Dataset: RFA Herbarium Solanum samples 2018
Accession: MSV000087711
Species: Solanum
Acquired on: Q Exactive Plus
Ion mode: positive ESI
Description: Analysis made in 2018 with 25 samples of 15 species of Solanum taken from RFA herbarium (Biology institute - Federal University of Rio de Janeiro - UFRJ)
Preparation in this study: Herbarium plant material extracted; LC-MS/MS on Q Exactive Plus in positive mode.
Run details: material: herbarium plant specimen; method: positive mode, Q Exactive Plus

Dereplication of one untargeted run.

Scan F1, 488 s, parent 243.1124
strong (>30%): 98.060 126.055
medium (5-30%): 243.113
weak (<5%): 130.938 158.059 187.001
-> C14H15N2O2+; most likely C14H14N2O2 as [M+H]+. No structure assigned. Estimated probability 0.90.
Peak assignments: m/z 98.060 C5H8NO+; m/z 126.055 C6H8NO2+; m/z 243.113 C14H15N2O2+ precursor

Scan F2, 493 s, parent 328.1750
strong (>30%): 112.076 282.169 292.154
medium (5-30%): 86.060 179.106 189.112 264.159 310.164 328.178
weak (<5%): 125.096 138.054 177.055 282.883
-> Ion formula C16H26NO6+; adduct and structure open. Estimated probability 0.99.
Peak assignments: m/z 86.060 C4H8NO+; m/z 112.076 C6H10NO+; m/z 125.096 C8H13O+; m/z 179.106 C11H15O2+; m/z 189.112 C9H17O4+; m/z 264.159 C15H22NO3+; m/z 282.169 C15H24NO4+; m/z 292.154 C16H22NO4+; m/z 310.164 C16H24NO5+; m/z 328.178 C16H26NO6+ precursor

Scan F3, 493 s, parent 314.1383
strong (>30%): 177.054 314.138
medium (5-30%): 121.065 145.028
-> Ion formula C18H20NO4+; adduct and structure open. Class: Phenols. Estimated probability 1.00.
Peak assignments: m/z 121.065 C8H9O+; m/z 145.028 C9H5O2+; m/z 177.054 C10H9O3+; m/z 314.138 C18H20NO4+ precursor
